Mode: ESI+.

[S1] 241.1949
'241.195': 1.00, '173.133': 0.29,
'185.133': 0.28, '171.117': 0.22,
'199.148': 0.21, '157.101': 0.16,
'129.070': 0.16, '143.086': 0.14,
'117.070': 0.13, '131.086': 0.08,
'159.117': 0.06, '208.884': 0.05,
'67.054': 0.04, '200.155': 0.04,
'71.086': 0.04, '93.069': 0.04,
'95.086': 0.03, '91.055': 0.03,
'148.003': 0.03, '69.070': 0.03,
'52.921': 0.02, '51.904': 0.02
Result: The ion is C18H25+. Observed at 5.6 min.
Peaks: 241.195 C18H25+ (precursor) | 200.155 C15H20+• | 199.148 C15H19+ (loss of C3H6) | 185.133 C14H17+ (loss of C4H8) | 173.133 C13H17+ (loss of C5H8) | 171.117 C13H15+ (loss of C5H10) | 159.117 C12H15+ (loss of C6H10) | 157.101 C12H13+ (loss of C6H12) | 143.086 C11H11+ (loss of C7H14) | 131.086 C10H11+ (loss of C8H14) | 129.070 C10H9+ (loss of C8H16) | 117.070 C9H9+ (loss of C9H16) | 95.086 C7H11+ (loss of C11H14) | 93.069 C7H9+ (loss of C11H16) | 91.055 C7H7+ (loss of C11H18) | 71.086 C5H11+ (loss of C13H14) | 69.070 C5H9+ (loss of C13H16) | 67.054 C5H7+ (loss of C13H18)

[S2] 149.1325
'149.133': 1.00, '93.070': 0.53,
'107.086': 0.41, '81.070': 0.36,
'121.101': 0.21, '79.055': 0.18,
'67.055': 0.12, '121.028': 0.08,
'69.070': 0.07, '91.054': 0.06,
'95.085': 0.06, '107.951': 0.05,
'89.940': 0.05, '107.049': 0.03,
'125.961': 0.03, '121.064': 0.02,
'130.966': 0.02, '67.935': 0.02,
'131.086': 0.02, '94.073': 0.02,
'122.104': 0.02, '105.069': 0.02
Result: The ion is C11H17+. Observed at 5.6 min.
Peaks: 149.133 C11H17+ (precursor) | 121.101 C9H13+ (loss of C2H4) | 107.086 C8H11+ (loss of C3H6) | 95.085 C7H11+ (loss of C4H6) | 93.070 C7H9+ (loss of C4H8) | 91.054 C7H7+ (loss of C4H10) | 81.070 C6H9+ (loss of C5H8) | 79.055 C6H7+ (loss of C5H10) | 69.070 C5H9+ (loss of C6H8) | 67.055 C5H7+ (loss of C6H10)

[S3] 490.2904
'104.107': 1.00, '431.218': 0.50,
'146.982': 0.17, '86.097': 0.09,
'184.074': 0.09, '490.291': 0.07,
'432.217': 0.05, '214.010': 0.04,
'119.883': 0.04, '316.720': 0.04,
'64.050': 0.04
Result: C22H46NO7P, seen as [M+Na]+: LPC 14:0. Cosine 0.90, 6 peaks. Observed at 5.6 min.
Peaks: 490.291 C22H46NNaO7P+ (precursor) | 431.218 C19H37NaO7P+ (loss of C3H9N) | 146.982 C2H5NaO4P+ | 104.107 C5H14NO+ | 86.097 C5H12N+

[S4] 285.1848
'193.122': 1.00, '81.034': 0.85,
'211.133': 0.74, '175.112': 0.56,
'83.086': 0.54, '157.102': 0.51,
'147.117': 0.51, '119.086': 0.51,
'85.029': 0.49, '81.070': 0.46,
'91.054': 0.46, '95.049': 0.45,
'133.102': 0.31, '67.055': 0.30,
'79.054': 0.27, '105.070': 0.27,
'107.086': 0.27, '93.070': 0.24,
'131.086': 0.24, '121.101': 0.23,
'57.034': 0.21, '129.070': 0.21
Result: The ion is C19H25O2+. Observed at 5.7 min.
Peaks: 193.122 C12H17O2+ (loss of C7H8) | 175.112 C12H15O+ (loss of C7H10O) | 157.102 C12H13+ (loss of C7H12O2) | 147.117 C11H15+ (loss of C8H10O2) | 133.102 C10H13+ (loss of C9H12O2) | 131.086 C10H11+ (loss of C9H14O2) | 129.070 C10H9+ (loss of C9H16O2) | 121.101 C9H13+ (loss of C10H12O2) | 119.086 C9H11+ (loss of C10H14O2) | 107.086 C8H11+ (loss of C11H14O2) | 105.070 C8H9+ (loss of C11H16O2) | 95.049 C6H7O+ (loss of C13H18O) | 93.070 C7H9+ (loss of C12H16O2) | 91.054 C7H7+ (loss of C12H18O2) | 85.029 C4H5O2+ | 83.086 C6H11+ | 81.070 C6H9+ | 81.034 C5H5O+ | 79.054 C6H7+ | 67.055 C5H7+ | 57.034 C3H5O+

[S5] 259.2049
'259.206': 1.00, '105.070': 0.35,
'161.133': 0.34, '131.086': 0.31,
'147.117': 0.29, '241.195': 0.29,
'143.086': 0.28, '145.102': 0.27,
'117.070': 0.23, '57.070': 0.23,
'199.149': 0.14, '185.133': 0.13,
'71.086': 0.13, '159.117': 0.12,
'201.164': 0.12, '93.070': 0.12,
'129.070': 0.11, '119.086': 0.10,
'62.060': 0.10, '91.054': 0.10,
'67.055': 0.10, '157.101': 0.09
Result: The ion is C18H27O+. Class: Fatty Acyls. Observed at 5.7 min.
Peaks: 259.206 C18H27O+ (precursor) | 241.195 C18H25+ (loss of H2O) | 201.164 C15H21+ (loss of C3H6O) | 199.149 C15H19+ (loss of C3H8O) | 185.133 C14H17+ (loss of C4H10O) | 161.133 C12H17+ (loss of C6H10O) | 159.117 C12H15+ (loss of C6H12O) | 157.101 C12H13+ (loss of C6H14O) | 147.117 C11H15+ (loss of C7H12O) | 145.102 C11H13+ (loss of C7H14O) | 143.086 C11H11+ (loss of C7H16O) | 131.086 C10H11+ (loss of C8H16O) | 129.070 C10H9+ (loss of C8H18O) | 119.086 C9H11+ (loss of C9H16O) | 117.070 C9H9+ (loss of C9H18O) | 105.070 C8H9+ (loss of C10H18O) | 93.070 C7H9+ (loss of C11H18O) | 91.054 C7H7+ (loss of C11H20O) | 71.086 C5H11+ (loss of C13H16O) | 67.055 C5H7+ (loss of C13H20O) | 57.070 C4H9+

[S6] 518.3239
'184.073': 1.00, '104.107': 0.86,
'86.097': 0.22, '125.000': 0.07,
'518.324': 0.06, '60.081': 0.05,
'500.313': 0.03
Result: [M+H]+ of LPC 18:3, C26H48NO7P (rule-based lipid annotation). Observed at 5.7 min.
Peaks: 518.324 C26H49NO7P+ (precursor) | 184.073 C5H15NO4P+ | 125.000 C2H6O4P+ | 104.107 C5H14NO+ | 86.097 C5H12N+ | 60.081 C3H10N+

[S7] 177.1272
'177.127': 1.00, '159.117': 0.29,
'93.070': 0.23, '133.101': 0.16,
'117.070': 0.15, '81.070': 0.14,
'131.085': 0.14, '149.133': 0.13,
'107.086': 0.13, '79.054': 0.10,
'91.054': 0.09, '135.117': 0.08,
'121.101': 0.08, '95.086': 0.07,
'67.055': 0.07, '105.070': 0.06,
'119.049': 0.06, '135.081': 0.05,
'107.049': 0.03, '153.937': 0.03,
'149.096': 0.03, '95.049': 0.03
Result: The ion is C12H17O+. Observed at 5.7 min.
Peaks: 177.127 C12H17O+ (precursor) | 159.117 C12H15+ (loss of H2O) | 149.133 C11H17+ (loss of CO) | 149.096 C10H13O+ (loss of C2H4) | 135.117 C10H15+ (loss of C2H2O) | 135.081 C9H11O+ (loss of C3H6) | 133.101 C10H13+ (loss of C2H4O) | 131.085 C10H11+ (loss of C2H6O) | 121.101 C9H13+ (loss of C3H4O) | 119.049 C8H7O+ (loss of C4H10) | 117.070 C9H9+ (loss of C3H8O) | 107.086 C8H11+ (loss of C4H6O) | 107.049 C7H7O+ (loss of C5H10) | 105.070 C8H9+ (loss of C4H8O) | 95.086 C7H11+ (loss of C5H6O) | 95.049 C6H7O+ (loss of C6H10) | 93.070 C7H9+ (loss of C5H8O) | 91.054 C7H7+ (loss of C5H10O) | 81.070 C6H9+ (loss of C6H8O) | 79.054 C6H7+ (loss of C6H10O) | 67.055 C5H7+ (loss of C7H10O)

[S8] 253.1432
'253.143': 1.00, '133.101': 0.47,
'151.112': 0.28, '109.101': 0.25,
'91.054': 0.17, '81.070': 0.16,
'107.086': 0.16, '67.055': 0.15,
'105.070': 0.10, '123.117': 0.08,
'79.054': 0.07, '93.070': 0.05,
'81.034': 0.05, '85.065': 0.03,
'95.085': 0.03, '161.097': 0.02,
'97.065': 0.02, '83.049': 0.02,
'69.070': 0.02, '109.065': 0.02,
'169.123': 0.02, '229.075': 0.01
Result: The ion is C14H21O4+. Observed at 5.7 min.
Peaks: 253.143 C14H21O4+ (precursor) | 161.097 C11H13O+ (loss of C3H8O3) | 151.112 C10H15O+ (loss of C4H6O3) | 133.101 C10H13+ (loss of C4H8O4) | 123.117 C9H15+ (loss of C5H6O4) | 109.101 C8H13+ (loss of C6H8O4) | 107.086 C8H11+ (loss of C6H10O4) | 105.070 C8H9+ (loss of C6H12O4) | 97.065 C6H9O+ (loss of C8H12O3) | 95.085 C7H11+ (loss of C7H10O4) | 93.070 C7H9+ (loss of C7H12O4) | 91.054 C7H7+ (loss of C7H14O4) | 85.065 C5H9O+ (loss of C9H12O3) | 83.049 C5H7O+ (loss of C9H14O3) | 81.070 C6H9+ (loss of C8H12O4) | 81.034 C5H5O+ (loss of C9H16O3) | 79.054 C6H7+ (loss of C8H14O4) | 67.055 C5H7+ (loss of C9H14O4)

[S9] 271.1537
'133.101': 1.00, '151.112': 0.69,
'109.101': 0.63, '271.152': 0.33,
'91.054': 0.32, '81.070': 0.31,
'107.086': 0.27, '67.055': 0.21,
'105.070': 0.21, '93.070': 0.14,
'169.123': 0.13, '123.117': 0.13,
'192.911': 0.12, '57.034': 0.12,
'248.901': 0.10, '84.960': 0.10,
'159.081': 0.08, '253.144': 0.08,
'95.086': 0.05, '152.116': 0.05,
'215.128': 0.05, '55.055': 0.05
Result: The ion is C14H23O5+. Observed at 5.7 min.
Peaks: 271.152 C14H23O5+ (precursor) | 253.144 C14H21O4+ (loss of H2O) | 215.128 C11H19O4+ (loss of C3H4O) | 169.123 C10H17O2+ (loss of C4H6O3) | 159.081 C11H11O+ (loss of C3H12O4) | 151.112 C10H15O+ (loss of C4H8O4) | 133.101 C10H13+ (loss of C4H10O5) | 123.117 C9H15+ (loss of C5H8O5) | 109.101 C8H13+ (loss of C6H10O5) | 107.086 C8H11+ (loss of C6H12O5) | 105.070 C8H9+ (loss of C6H14O5) | 95.086 C7H11+ (loss of C7H12O5) | 93.070 C7H9+ (loss of C7H14O5) | 91.054 C7H7+ (loss of C7H16O5) | 81.070 C6H9+ (loss of C8H14O5) | 67.055 C5H7+ | 57.034 C3H5O+ | 55.055 C4H7+

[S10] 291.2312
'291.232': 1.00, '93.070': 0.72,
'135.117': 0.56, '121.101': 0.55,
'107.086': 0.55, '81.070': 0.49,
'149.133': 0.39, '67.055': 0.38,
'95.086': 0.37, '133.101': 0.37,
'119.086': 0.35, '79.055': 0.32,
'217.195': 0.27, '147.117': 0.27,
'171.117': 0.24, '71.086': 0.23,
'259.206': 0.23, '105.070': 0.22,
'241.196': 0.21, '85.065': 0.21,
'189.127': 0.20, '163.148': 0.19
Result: The ion is C19H31O2+. Observed at 5.8 min.
Peaks: 291.232 C19H31O2+ (precursor) | 259.206 C18H27O+ (loss of CH4O) | 241.196 C18H25+ (loss of CH6O2) | 217.195 C16H25+ (loss of C3H6O2) | 189.127 C13H17O+ (loss of C6H14O) | 163.148 C12H19+ (loss of C7H12O2) | 149.133 C11H17+ (loss of C8H14O2) | 147.117 C11H15+ (loss of C8H16O2) | 135.117 C10H15+ (loss of C9H16O2) | 133.101 C10H13+ (loss of C9H18O2) | 121.101 C9H13+ (loss of C10H18O2) | 119.086 C9H11+ (loss of C10H20O2) | 107.086 C8H11+ (loss of C11H20O2) | 105.070 C8H9+ (loss of C11H22O2) | 95.086 C7H11+ (loss of C12H20O2) | 93.070 C7H9+ (loss of C12H22O2) | 85.065 C5H9O+ | 81.070 C6H9+ | 79.055 C6H7+ | 71.086 C5H11+ | 67.055 C5H7+

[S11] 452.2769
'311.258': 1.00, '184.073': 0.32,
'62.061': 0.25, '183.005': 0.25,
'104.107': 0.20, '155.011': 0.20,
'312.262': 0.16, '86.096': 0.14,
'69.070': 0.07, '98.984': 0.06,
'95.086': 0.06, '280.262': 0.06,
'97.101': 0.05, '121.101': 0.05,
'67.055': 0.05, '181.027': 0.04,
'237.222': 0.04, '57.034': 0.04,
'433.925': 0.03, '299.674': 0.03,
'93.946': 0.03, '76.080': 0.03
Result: The ion is C21H43NO7P+. Class: Glycerophospholipids. Observed at 5.8 min.
Peaks: 311.258 C19H35O3+ (loss of C2H8NO4P) | 237.222 C16H29O+ | 184.073 C5H15NO4P+ | 183.005 C4H8O6P+ | 181.027 C5H10O5P+ | 155.011 C3H8O5P+ | 121.101 C9H13+ | 104.107 C5H14NO+ | 98.984 H4O4P+ | 97.101 C7H13+ | 95.086 C7H11+ | 86.096 C5H12N+ | 69.070 C5H9+ | 67.055 C5H7+ | 62.061 C2H8NO+

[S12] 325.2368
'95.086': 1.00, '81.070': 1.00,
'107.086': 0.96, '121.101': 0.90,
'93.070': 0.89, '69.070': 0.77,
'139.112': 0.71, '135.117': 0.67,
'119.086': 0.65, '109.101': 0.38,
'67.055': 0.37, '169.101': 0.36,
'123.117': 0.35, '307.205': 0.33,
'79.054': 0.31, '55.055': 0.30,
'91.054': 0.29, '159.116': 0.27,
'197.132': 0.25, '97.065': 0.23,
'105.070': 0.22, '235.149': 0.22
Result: The ion is C19H33O4+. Observed at 5.8 min.
Peaks: 169.101 C13H13+ (loss of C6H20O4) | 159.116 C12H15+ (loss of C7H18O4) | 139.112 C9H15O+ (loss of C10H18O3) | 135.117 C10H15+ (loss of C9H18O4) | 123.117 C9H15+ | 121.101 C9H13+ | 119.086 C9H11+ | 109.101 C8H13+ | 107.086 C8H11+ | 105.070 C8H9+ | 97.065 C6H9O+ | 95.086 C7H11+ | 93.070 C7H9+ | 91.054 C7H7+ | 81.070 C6H9+ | 79.054 C6H7+ | 69.070 C5H9+ | 67.055 C5H7+ | 55.055 C4H7+

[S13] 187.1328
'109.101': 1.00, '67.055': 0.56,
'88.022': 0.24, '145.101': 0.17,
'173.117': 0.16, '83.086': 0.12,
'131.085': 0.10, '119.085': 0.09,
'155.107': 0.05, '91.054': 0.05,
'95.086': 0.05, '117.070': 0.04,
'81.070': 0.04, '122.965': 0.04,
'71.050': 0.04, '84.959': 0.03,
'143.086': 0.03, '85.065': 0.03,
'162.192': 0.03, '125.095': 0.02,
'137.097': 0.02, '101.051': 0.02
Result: Likely formula C10H18O3 ([M+H]+, ion C10H19O3+). Observed at 5.8 min.
Structure candidates for C10H18O3 [M+H]+, most likely first: Methyl 9-oxononanoate, COC(=O)CCCCCCCC=O 0.17 | not listed 0.83
Peaks: 173.117 C9H17O3+ (loss of CH2) | 155.107 C9H15O2+ (loss of CH4O) | 119.085 C9H11+ (loss of CH8O3) | 117.070 C9H9+ (loss of CH10O3) | 109.101 C8H13+ (loss of C2H6O3) | 95.086 C7H11+ (loss of C3H8O3) | 91.054 C7H7+ (loss of C3H12O3) | 83.086 C6H11+ (loss of C4H8O3) | 81.070 C6H9+ (loss of C4H10O3) | 67.055 C5H7+ (loss of C5H12O3)

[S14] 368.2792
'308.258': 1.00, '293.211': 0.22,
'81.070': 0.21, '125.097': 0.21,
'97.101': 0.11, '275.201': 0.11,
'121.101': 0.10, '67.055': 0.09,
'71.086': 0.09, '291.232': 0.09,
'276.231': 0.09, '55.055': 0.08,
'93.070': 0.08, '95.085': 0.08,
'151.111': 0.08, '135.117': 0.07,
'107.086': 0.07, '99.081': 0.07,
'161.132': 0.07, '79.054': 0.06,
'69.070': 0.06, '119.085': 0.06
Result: The ion is C21H38NO4+. Observed at 5.8 min.
Peaks: 308.258 C19H34NO2+ (loss of C2H4O2) | 293.211 C18H29O3+ (loss of C3H9NO) | 291.232 C19H31O2+ (loss of C2H7NO2) | 275.201 C18H27O2+ (loss of C3H11NO2) | 161.132 C12H17+ | 151.111 C10H15O+ | 135.117 C10H15+ | 125.097 C8H13O+ | 121.101 C9H13+ | 119.085 C9H11+ | 107.086 C8H11+ | 99.081 C6H11O+ | 97.101 C7H13+ | 95.085 C7H11+ | 93.070 C7H9+ | 81.070 C6H9+ | 79.054 C6H7+ | 71.086 C5H11+ | 69.070 C5H9+ | 67.055 C5H7+ | 55.055 C4H7+

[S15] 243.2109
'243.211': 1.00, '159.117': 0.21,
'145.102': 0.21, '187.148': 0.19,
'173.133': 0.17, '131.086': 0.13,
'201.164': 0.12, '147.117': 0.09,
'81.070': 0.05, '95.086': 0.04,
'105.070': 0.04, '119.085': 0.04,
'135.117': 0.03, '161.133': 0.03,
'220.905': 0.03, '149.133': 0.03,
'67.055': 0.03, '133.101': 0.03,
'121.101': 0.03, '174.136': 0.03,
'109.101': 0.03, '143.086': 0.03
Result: The ion is C18H27+. Observed at 5.8 min.
Structure candidates for C18H28O [M+H-H2O]+, most likely first: CCC=CCC=CCC=CC=CC(O)CC=CCC (in silico) 0.04 | CCC=CCC=CC=CC(O)CC=CCC=CCC (in silico) 0.03 | CCC=CCC=CCC=CCC=CC=CC(O)CC (in silico) 0.03 | not listed 0.90
Peaks: 243.211 C18H27+ (precursor) | 201.164 C15H21+ (loss of C3H6) | 187.148 C14H19+ (loss of C4H8) | 173.133 C13H17+ (loss of C5H10) | 161.133 C12H17+ (loss of C6H10) | 159.117 C12H15+ (loss of C6H12) | 149.133 C11H17+ (loss of C7H10) | 147.117 C11H15+ (loss of C7H12) | 145.102 C11H13+ (loss of C7H14) | 143.086 C11H11+ (loss of C7H16) | 135.117 C10H15+ (loss of C8H12) | 133.101 C10H13+ (loss of C8H14) | 131.086 C10H11+ (loss of C8H16) | 121.101 C9H13+ (loss of C9H14) | 119.085 C9H11+ (loss of C9H16) | 109.101 C8H13+ (loss of C10H14) | 105.070 C8H9+ (loss of C10H18) | 95.086 C7H11+ (loss of C11H16) | 81.070 C6H9+ (loss of C12H18) | 67.055 C5H7+ (loss of C13H20)

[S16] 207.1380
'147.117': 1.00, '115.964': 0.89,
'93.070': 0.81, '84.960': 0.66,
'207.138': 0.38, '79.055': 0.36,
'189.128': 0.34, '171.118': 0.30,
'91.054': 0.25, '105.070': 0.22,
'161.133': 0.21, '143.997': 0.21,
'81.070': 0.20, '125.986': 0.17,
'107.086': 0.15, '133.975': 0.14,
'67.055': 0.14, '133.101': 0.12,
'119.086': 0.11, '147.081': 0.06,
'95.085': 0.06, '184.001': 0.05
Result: The ion is C13H19O2+. Observed at 5.9 min.
Peaks: 207.138 C13H19O2+ (precursor) | 189.128 C13H17O+ (loss of H2O) | 171.118 C13H15+ (loss of 2 H2O) | 161.133 C12H17+ (loss of CH2O2) | 147.117 C11H15+ (loss of C2H4O2) | 147.081 C10H11O+ (loss of C3H8O) | 133.101 C10H13+ (loss of C3H6O2) | 119.086 C9H11+ (loss of C4H8O2) | 107.086 C8H11+ (loss of C5H8O2) | 105.070 C8H9+ (loss of C5H10O2) | 95.085 C7H11+ (loss of C6H8O2) | 93.070 C7H9+ (loss of C6H10O2) | 91.054 C7H7+ (loss of C6H12O2) | 81.070 C6H9+ (loss of C7H10O2) | 79.055 C6H7+ (loss of C7H12O2) | 67.055 C5H7+ (loss of C8H12O2)

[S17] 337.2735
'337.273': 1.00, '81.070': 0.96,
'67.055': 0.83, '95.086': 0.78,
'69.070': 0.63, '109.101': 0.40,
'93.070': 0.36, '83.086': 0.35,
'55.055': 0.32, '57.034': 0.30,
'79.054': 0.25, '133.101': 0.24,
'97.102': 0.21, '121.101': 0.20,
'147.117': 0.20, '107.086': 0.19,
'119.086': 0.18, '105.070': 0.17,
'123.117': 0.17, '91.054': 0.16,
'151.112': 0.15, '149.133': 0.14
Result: The ion is C21H37O3+. Observed at 5.9 min.
Peaks: 337.273 C21H37O3+ (precursor) | 151.112 C10H15O+ (loss of C11H22O2) | 149.133 C11H17+ (loss of C10H20O3) | 147.117 C11H15+ (loss of C10H22O3) | 133.101 C10H13+ | 123.117 C9H15+ | 121.101 C9H13+ | 119.086 C9H11+ | 109.101 C8H13+ | 107.086 C8H11+ | 105.070 C8H9+ | 97.102 C7H13+ | 95.086 C7H11+ | 93.070 C7H9+ | 91.054 C7H7+ | 83.086 C6H11+ | 81.070 C6H9+ | 79.054 C6H7+ | 69.070 C5H9+ | 67.055 C5H7+ | 57.034 C3H5O+ | 55.055 C4H7+

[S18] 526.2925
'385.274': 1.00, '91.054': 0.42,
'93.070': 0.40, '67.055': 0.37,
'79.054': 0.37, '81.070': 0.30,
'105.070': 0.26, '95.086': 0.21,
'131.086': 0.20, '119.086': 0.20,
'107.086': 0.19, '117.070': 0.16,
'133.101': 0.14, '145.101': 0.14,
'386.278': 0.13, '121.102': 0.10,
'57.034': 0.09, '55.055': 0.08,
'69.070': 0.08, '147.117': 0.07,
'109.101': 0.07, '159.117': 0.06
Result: Level 3: LPE 22:6 | C27H44NO7P | [M+H]+. Observed at 5.9 min.
Peaks: 385.274 C25H37O3+ (loss of C2H8NO4P) | 159.117 C12H15+ | 147.117 C11H15+ | 145.101 C11H13+ | 133.101 C10H13+ | 131.086 C10H11+ | 121.102 C9H13+ | 119.086 C9H11+ | 117.070 C9H9+ | 109.101 C8H13+ | 107.086 C8H11+ | 105.070 C8H9+ | 95.086 C7H11+ | 93.070 C7H9+ | 91.054 C7H7+ | 81.070 C6H9+ | 79.054 C6H7+ | 69.070 C5H9+ | 67.055 C5H7+ | 57.034 C3H5O+ | 55.055 C4H7+

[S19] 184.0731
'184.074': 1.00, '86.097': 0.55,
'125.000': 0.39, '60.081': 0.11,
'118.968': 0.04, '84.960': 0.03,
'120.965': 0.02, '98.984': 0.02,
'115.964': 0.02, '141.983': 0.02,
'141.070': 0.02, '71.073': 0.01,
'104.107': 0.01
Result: The ion is C5H15NO4P+. Observed at 5.9 min.
Peaks: 184.074 C5H15NO4P+ (precursor) | 125.000 C2H6O4P+ (loss of C3H9N) | 86.097 C5H12N+ (loss of H3PO4) | 60.081 C3H10N+ (loss of C2H5O4P)

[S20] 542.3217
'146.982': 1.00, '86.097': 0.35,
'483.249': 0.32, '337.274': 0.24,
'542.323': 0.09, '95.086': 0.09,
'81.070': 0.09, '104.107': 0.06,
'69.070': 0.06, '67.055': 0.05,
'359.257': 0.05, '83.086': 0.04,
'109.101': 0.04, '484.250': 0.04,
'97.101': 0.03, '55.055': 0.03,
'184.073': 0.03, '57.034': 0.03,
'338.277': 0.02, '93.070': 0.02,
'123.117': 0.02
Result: Likely formula C26H50NO7P ([M+Na]+, ion C26H50NNaO7P+). Class: Glycerophospholipids. Observed at 5.9 min.
Peaks: 542.323 C26H50NNaO7P+ (precursor) | 483.249 C23H41NaO7P+ (loss of C3H9N) | 359.257 C21H36NaO3+ (loss of C5H14NO4P) | 337.274 C21H37O3+ | 146.982 C2H5NaO4P+ | 104.107 C5H14NO+ | 95.086 C7H11+ | 86.097 C5H12N+ | 83.086 C6H11+ | 81.070 C6H9+ | 69.070 C5H9+ | 67.055 C5H7+

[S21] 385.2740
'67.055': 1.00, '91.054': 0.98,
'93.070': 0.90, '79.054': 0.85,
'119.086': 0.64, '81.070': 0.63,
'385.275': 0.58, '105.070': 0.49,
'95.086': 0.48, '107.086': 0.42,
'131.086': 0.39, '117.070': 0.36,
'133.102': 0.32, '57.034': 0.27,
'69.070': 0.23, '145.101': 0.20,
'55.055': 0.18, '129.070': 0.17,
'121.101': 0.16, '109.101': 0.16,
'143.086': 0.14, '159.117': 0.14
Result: The ion is C25H37O3+. Observed at 5.9 min.
Peaks: 385.275 C25H37O3+ (precursor) | 159.117 C12H15+ | 145.101 C11H13+ | 143.086 C11H11+ | 133.102 C10H13+ | 131.086 C10H11+ | 129.070 C10H9+ | 121.101 C9H13+ | 119.086 C9H11+ | 117.070 C9H9+ | 109.101 C8H13+ | 107.086 C8H11+ | 105.070 C8H9+ | 95.086 C7H11+ | 93.070 C7H9+ | 91.054 C7H7+ | 81.070 C6H9+ | 79.054 C6H7+ | 69.070 C5H9+ | 67.055 C5H7+ | 57.034 C3H5O+ | 55.055 C4H7+

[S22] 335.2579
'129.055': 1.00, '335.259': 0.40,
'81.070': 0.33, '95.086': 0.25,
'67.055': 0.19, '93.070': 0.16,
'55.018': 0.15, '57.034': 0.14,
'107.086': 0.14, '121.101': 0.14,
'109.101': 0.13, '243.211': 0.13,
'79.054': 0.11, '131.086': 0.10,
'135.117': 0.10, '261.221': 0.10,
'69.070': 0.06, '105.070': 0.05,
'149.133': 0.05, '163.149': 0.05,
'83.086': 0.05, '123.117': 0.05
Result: The ion is C21H35O3+. Observed at 5.9 min.
Peaks: 335.259 C21H35O3+ (precursor) | 261.221 C18H29O+ (loss of C3H6O2) | 243.211 C18H27+ (loss of C3H8O3) | 163.149 C12H19+ (loss of C9H16O3) | 149.133 C11H17+ (loss of C10H18O3) | 135.117 C10H15+ | 131.086 C10H11+ | 129.055 C6H9O3+ | 123.117 C9H15+ | 121.101 C9H13+ | 109.101 C8H13+ | 107.086 C8H11+ | 105.070 C8H9+ | 95.086 C7H11+ | 93.070 C7H9+ | 83.086 C6H11+ | 81.070 C6H9+ | 79.054 C6H7+ | 69.070 C5H9+ | 67.055 C5H7+ | 57.034 C3H5O+ | 55.018 C3H3O+

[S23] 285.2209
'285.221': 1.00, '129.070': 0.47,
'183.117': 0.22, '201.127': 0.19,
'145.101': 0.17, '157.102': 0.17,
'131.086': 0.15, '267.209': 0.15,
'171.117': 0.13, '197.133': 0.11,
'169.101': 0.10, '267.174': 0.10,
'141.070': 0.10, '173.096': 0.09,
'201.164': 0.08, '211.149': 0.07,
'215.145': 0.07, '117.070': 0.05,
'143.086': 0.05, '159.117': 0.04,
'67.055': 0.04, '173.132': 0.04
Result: The ion is C20H29O+. Observed at 6.0 min.
Peaks: 285.221 C20H29O+ (precursor) | 211.149 C16H19+ (loss of C4H10O) | 201.164 C15H21+ (loss of C5H8O) | 201.127 C14H17O+ (loss of C6H12) | 197.133 C15H17+ (loss of C5H12O) | 183.117 C14H15+ (loss of C6H14O) | 173.132 C13H17+ (loss of C7H12O) | 173.096 C12H13O+ (loss of C8H16) | 171.117 C13H15+ (loss of C7H14O) | 169.101 C13H13+ (loss of C7H16O) | 159.117 C12H15+ (loss of C8H14O) | 157.102 C12H13+ (loss of C8H16O) | 145.101 C11H13+ (loss of C9H16O) | 143.086 C11H11+ (loss of C9H18O) | 141.070 C11H9+ (loss of C9H20O) | 131.086 C10H11+ (loss of C10H18O) | 129.070 C10H9+ (loss of C10H20O) | 117.070 C9H9+ (loss of C11H20O) | 67.055 C5H7+

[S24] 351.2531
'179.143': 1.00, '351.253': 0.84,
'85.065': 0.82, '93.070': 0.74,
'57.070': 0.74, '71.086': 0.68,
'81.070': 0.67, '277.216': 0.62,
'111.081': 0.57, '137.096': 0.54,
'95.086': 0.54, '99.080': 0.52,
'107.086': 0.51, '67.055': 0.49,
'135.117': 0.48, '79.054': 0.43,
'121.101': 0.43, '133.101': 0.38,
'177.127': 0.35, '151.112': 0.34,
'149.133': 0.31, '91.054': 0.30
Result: The ion is C21H35O4+. Observed at 6.0 min.
Peaks: 351.253 C21H35O4+ (precursor) | 277.216 C18H29O2+ (loss of C3H6O2) | 179.143 C12H19O+ (loss of C9H16O3) | 177.127 C12H17O+ (loss of C9H18O3) | 151.112 C10H15O+ | 149.133 C11H17+ | 137.096 C9H13O+ | 135.117 C10H15+ | 133.101 C10H13+ | 121.101 C9H13+ | 111.081 C7H11O+ | 107.086 C8H11+ | 99.080 C6H11O+ | 95.086 C7H11+ | 93.070 C7H9+ | 91.054 C7H7+ | 85.065 C5H9O+ | 81.070 C6H9+ | 79.054 C6H7+ | 71.086 C5H11+ | 67.055 C5H7+ | 57.070 C4H9+

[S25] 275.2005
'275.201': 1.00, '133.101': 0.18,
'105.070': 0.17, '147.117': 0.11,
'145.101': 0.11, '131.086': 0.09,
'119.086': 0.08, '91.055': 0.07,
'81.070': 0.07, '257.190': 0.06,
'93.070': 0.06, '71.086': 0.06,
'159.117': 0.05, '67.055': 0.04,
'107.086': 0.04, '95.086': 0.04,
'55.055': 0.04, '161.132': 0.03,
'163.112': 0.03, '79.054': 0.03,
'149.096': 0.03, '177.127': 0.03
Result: The ion is C18H27O2+. Class: Fatty Acyls. Observed at 6.0 min.
Structure candidates for C18H28O3 [M+H-H2O]+, most likely first: FA 18:4+1O, CCC=CCC1C(=O)C=CC1CCCCCCCC(=O)O 0.12 | 10-OPDA, CCC=CCC1C=CC(=O)C1CCCCCCCC(=O)O 0.03 | not listed 0.85
Peaks: 275.201 C18H27O2+ (precursor) | 257.190 C18H25O+ (loss of H2O) | 177.127 C12H17O+ (loss of C6H10O) | 163.112 C11H15O+ (loss of C7H12O) | 161.132 C12H17+ (loss of C6H10O2) | 159.117 C12H15+ (loss of C6H12O2) | 149.096 C10H13O+ (loss of C8H14O) | 147.117 C11H15+ (loss of C7H12O2) | 145.101 C11H13+ (loss of C7H14O2) | 133.101 C10H13+ (loss of C8H14O2) | 131.086 C10H11+ (loss of C8H16O2) | 119.086 C9H11+ (loss of C9H16O2) | 107.086 C8H11+ (loss of C10H16O2) | 105.070 C8H9+ (loss of C10H18O2) | 95.086 C7H11+ (loss of C11H16O2) | 93.070 C7H9+ (loss of C11H18O2) | 91.055 C7H7+ (loss of C11H20O2) | 81.070 C6H9+ (loss of C12H18O2) | 79.054 C6H7+ (loss of C12H20O2) | 71.086 C5H11+ | 67.055 C5H7+ | 55.055 C4H7+

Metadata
Source: Mus musculus
Mass spectrometer: Q Exactive
Preparation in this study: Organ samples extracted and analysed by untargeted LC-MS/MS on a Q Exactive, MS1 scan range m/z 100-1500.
Sex: female
Study: ABX 3D Mouse Plates 22-28
Keywords: 3DMouse
Repository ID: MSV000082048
